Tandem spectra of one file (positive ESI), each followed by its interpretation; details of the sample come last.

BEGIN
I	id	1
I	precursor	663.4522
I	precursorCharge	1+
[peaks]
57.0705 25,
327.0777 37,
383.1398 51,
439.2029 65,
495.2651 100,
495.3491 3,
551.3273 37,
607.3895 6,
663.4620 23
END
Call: Not annotated. RT 5.8 min.

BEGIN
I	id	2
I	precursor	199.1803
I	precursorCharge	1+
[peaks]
55.0547 5 <C4H7+ (loss of C7H16N2O)>,
69.0704 15 <C5H9+ (loss of C6H14N2O)>,
72.0450 6 <C3H6NO+ (loss of C8H17N)>,
74.0969 100 <C4H12N+ (loss of C7H11NO)>,
83.0860 7 <C6H11+ (loss of C5H12N2O)>,
100.0760 30 <C5H10NO+ (loss of C6H13N)>,
111.1170 6 <C8H15+ (loss of C3H8N2O)>,
199.1802 24 <C11H23N2O+ (precursor)>
END
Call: Likely formula C11H22N2O ([M+H]+, ion C11H23N2O+). Likely class: Organic carbonic acids and derivatives. RT 5.8 min.
Candidates for C11H22N2O [M+H]+, with the chance of each: 3-cyclohexyl-1,1-diethylurea, CCN(CC)C(=O)NC1CCCCC1, p=0.20; none of these, p=0.80

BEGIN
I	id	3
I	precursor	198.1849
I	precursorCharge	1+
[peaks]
55.0548 34 <C4H7+ (loss of C8H17NO)>,
57.0705 40 <C4H9+ (loss of C8H15NO)>,
69.0704 52 <C5H9+ (loss of C7H15NO)>,
81.0702 30 <C6H9+ (loss of C6H15NO)>,
83.0859 100 <C6H11+ (loss of C6H13NO)>,
95.0858 26 <C7H11+ (loss of C5H13NO)>,
97.1015 58 <C7H13+ (loss of C5H11NO)>,
100.0760 27 <C5H10NO+ (loss of C7H14)>,
107.0856 32 <C8H11+ (loss of C4H13NO)>,
111.0804 25 <C7H11O+ (loss of C5H13N)>,
114.0914 27 <C6H12NO+ (loss of C6H12)>,
163.1479 72 <C12H19+ (loss of H2O + NH3)>,
181.1584 41 <C12H21O+ (loss of NH3)>,
198.1849 62 <C12H24NO+ (precursor)>
END
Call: The ion is C12H24NO+. Likely class: Fatty Acyls. RT 5.8 min.
Candidates for C12H25NO2 [M+H-H2O]+, with the chance of each: 3-hydroxydodecanamide, CCCCCCCCCC(O)CC(N)=O, p=0.07; CCCCCCC(O)CCCCC(N)=O (in silico), p=0.03; none of these, p=0.90

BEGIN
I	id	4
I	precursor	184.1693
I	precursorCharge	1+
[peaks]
55.0548 21 <C4H7+ (loss of C7H15NO)>,
57.0704 33 <C4H9+ (loss of C7H13NO)>,
69.0704 97 <C5H9+ (loss of C6H13NO)>,
83.0859 100 <C6H11+ (loss of C5H11NO)>,
93.0703 26 <C7H9+ (loss of C4H13NO)>,
95.0859 21 <C7H11+ (loss of C4H11NO)>,
97.0650 31 <C6H9O+ (loss of C5H13N)>,
100.0759 36 <C5H10NO+ (loss of C6H12)>,
107.0856 25 <C8H11+ (loss of C3H11NO)>,
111.0805 24 <C7H11O+ (loss of C4H11N)>,
114.0915 33 <C6H12NO+ (loss of C5H10)>,
149.1323 77 <C11H17+ (loss of H2O + NH3)>,
167.1428 47 <C11H19O+ (loss of NH3)>,
184.1693 65 <C11H22NO+ (precursor)>
END
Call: The ion is C11H22NO+. RT 5.8 min.
Candidates for C11H23NO2 [M+H-H2O]+, with the chance of each: 3-hydroxyundecanamide, CCCCCCCCC(O)CC(N)=O, p=0.23; none of these, p=0.77

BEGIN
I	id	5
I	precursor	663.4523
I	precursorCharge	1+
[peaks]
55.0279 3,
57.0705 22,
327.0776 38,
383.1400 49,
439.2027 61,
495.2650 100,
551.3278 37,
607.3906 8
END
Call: No confident match or formula. RT 5.9 min.

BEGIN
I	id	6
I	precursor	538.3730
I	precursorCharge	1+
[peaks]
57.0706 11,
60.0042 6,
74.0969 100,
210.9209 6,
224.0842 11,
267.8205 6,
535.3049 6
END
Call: No annotation. RT 5.9 min.

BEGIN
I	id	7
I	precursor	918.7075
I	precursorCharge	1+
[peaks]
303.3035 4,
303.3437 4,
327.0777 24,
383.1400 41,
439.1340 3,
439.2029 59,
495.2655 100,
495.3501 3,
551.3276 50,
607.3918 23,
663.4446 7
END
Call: No confident match or formula. RT 5.9 min.

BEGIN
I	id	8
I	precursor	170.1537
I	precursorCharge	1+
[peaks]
57.0705 18 <C4H9+ (loss of C6H11NO)>,
69.0704 100 <C5H9+ (loss of C5H11NO)>,
81.0703 18 <C6H9+ (loss of C4H11NO)>,
83.0861 17 <C6H11+ (loss of C4H9NO)>,
86.0604 16 <C4H8NO+ (loss of C6H12)>,
95.0859 18 <C7H11+ (loss of C3H9NO)>,
97.0652 25 <C6H9O+ (loss of C4H11N)>,
100.0761 23 <C5H10NO+ (loss of C5H10)>,
107.0858 18 <C8H11+ (loss of C2H9NO)>,
111.1169 30 <C8H15+ (loss of C2H5NO)>,
114.0914 20 <C6H12NO+ (loss of C4H8)>,
135.1168 47 <C10H15+ (loss of H2O + NH3)>,
153.1272 43 <C10H17O+ (loss of NH3)>,
170.1538 59 <C10H20NO+ (precursor)>
END
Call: The ion is C10H20NO+. RT 5.9 min.

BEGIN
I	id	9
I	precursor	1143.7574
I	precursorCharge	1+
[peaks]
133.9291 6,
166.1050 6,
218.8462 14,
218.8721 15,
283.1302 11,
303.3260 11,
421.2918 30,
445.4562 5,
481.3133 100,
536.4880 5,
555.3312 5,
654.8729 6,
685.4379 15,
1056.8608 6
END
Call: Not annotated. RT 6.0 min.

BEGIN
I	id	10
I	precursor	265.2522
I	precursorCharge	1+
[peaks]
55.0549 47 <C4H7+>,
57.0705 34 <C4H9+>,
67.0548 39 <C5H7+ (loss of C13H26O)>,
69.0704 100 <C5H9+ (loss of C13H24O)>,
81.0703 65 <C6H9+ (loss of C12H24O)>,
83.0860 98 <C6H11+ (loss of C12H22O)>,
95.0858 73 <C7H11+ (loss of C11H22O)>,
97.1015 78 <C7H13+ (loss of C11H20O)>,
109.1014 41 <C8H13+ (loss of C10H20O)>,
111.1170 32 <C8H15+ (loss of C10H18O)>,
121.1012 43 <C9H13+ (loss of C9H20O)>,
135.1168 43 <C10H15+ (loss of C8H18O)>,
247.2418 31 <C18H31+ (loss of H2O)>,
265.2520 67 <C18H33O+ (precursor)>
END
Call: The ion is C18H33O+. RT 6.0 min.

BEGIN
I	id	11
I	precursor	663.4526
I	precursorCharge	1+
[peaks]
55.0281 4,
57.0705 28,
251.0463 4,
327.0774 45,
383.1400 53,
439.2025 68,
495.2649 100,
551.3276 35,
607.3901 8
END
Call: No annotation. RT 6.0 min.

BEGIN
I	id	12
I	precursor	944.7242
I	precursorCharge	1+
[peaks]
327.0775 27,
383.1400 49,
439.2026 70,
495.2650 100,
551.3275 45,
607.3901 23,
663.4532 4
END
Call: Unassigned. RT 6.1 min.

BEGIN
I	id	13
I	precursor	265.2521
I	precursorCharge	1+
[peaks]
55.0548 44 <C4H7+>,
57.0705 40 <C4H9+>,
67.0548 36 <C5H7+ (loss of C13H26O)>,
69.0703 100 <C5H9+ (loss of C13H24O)>,
81.0704 61 <C6H9+ (loss of C12H24O)>,
83.0859 88 <C6H11+ (loss of C12H22O)>,
95.0858 67 <C7H11+ (loss of C11H22O)>,
97.1014 72 <C7H13+ (loss of C11H20O)>,
109.1013 44 <C8H13+ (loss of C10H20O)>,
111.1166 25 <C8H15+ (loss of C10H18O)>,
121.1013 33 <C9H13+ (loss of C9H20O)>,
135.1168 38 <C10H15+ (loss of C8H18O)>,
247.2415 28 <C18H31+ (loss of H2O)>,
265.2523 63 <C18H33O+ (precursor)>
END
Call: Likely formula C18H34O2 ([M+H-H2O]+, ion C18H33O+). Likely class: Fatty Acyls. RT 6.1 min.

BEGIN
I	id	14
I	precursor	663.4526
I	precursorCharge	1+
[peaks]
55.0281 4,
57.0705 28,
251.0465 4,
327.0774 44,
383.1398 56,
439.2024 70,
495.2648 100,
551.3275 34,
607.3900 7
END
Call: Unassigned. RT 6.1 min.

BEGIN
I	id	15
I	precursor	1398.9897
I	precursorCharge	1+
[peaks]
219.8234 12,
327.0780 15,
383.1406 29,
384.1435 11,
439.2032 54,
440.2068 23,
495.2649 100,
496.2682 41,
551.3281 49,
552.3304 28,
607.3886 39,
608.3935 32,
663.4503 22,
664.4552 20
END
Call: Unknown. RT 6.1 min.

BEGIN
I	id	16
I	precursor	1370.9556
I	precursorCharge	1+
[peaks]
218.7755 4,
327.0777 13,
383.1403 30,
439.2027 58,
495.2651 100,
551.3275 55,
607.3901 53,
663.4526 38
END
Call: Unassigned. RT 6.1 min.

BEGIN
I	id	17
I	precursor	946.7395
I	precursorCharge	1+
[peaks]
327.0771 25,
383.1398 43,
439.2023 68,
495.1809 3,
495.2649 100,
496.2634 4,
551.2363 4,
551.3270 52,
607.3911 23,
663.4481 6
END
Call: No confident match or formula. RT 6.1 min.

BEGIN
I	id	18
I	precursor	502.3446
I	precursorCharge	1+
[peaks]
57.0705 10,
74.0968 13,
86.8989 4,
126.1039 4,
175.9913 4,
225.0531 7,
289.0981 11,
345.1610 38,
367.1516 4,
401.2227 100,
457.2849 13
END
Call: No confident match or formula. RT 6.2 min.

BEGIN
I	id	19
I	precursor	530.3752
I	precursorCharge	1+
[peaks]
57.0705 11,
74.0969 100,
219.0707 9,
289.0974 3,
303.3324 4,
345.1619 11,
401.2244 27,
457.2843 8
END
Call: No confident match or formula. RT 6.2 min.

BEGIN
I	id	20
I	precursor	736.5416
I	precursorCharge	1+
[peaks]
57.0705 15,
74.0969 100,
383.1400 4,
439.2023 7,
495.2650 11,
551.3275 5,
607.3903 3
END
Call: Unassigned. RT 6.2 min.

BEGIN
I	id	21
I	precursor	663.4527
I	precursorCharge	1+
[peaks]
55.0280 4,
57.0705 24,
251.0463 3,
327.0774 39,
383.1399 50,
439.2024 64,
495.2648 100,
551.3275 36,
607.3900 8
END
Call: No annotation. RT 6.2 min.

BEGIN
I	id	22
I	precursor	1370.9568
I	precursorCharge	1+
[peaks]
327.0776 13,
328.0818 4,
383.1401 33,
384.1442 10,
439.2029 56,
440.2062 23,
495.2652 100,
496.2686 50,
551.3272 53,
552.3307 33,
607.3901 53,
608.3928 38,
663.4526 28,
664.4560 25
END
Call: No confident match or formula. RT 6.2 min.

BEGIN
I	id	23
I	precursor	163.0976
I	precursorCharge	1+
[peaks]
54.0344 100 <C3H4N+ (loss of C5H7N3)>,
81.0452 48 <C4H5N2+ (loss of C4H6N2)>,
82.0529 9,
95.0603 4 <C5H7N2+ (loss of C3H4N2)>,
98.0714 4,
122.0712 40 <C6H8N3+ (loss of C2H3N)>,
123.0788 9,
136.0867 10 <C7H10N3+ (loss of HCN)>,
140.0819 14,
148.0866 3,
163.0974 39 <C8H11N4+ (precursor)>
END
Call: The ion is C8H11N4+. RT 6.3 min.

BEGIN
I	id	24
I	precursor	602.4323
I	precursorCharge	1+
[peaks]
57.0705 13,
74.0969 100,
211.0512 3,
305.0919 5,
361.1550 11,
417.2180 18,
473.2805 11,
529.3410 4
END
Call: Not annotated. RT 6.3 min.

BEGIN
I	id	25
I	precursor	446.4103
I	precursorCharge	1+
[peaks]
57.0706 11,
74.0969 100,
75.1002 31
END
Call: No confident match or formula. RT 6.3 min.

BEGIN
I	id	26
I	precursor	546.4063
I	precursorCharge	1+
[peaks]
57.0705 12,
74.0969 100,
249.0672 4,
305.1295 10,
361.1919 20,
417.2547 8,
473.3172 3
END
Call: Unknown. RT 6.3 min.

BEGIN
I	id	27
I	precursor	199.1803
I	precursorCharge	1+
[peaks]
72.0448 7 <C3H6NO+ (loss of C8H17N)>,
74.0969 100 <C4H12N+ (loss of C7H11NO)>,
83.0859 6 <C6H11+ (loss of C5H12N2O)>,
100.0760 30 <C5H10NO+ (loss of C6H13N)>,
199.1802 25 <C11H23N2O+ (precursor)>
END
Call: Likely formula C11H22N2O ([M+H]+, ion C11H23N2O+). Likely class: Organic carbonic acids and derivatives. RT 6.3 min.
Candidates for C11H22N2O [M+H]+, with the chance of each: 3-cyclohexyl-1,1-diethylurea, CCN(CC)C(=O)NC1CCCCC1, p=0.20; none of these, p=0.80

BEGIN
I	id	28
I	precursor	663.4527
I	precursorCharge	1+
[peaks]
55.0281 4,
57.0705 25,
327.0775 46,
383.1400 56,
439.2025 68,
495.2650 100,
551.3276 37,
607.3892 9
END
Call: Unknown. RT 6.4 min.

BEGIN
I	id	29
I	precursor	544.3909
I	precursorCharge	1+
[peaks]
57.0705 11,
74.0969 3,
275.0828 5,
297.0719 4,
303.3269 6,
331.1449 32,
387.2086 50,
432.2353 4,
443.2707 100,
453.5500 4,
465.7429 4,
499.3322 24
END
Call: Unassigned. RT 6.4 min.

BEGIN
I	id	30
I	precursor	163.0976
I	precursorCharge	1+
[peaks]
54.0345 100 <C3H4N+ (loss of C5H7N3)>,
81.0452 63 <C4H5N2+ (loss of C4H6N2)>,
82.0532 8,
95.0604 4 <C5H7N2+ (loss of C3H4N2)>,
122.0714 45 <C6H8N3+ (loss of C2H3N)>,
123.0795 9,
136.0865 9 <C7H10N3+ (loss of HCN)>,
140.0817 12,
163.0975 37 <C8H11N4+ (precursor)>
END
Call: The ion is C8H11N4+. RT 6.4 min.

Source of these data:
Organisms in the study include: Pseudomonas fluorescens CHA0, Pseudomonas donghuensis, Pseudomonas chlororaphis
Mass spectrometer: Q Exactive HF
Preparation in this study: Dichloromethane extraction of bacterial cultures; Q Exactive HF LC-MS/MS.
Extract: dichloromethane
Dataset: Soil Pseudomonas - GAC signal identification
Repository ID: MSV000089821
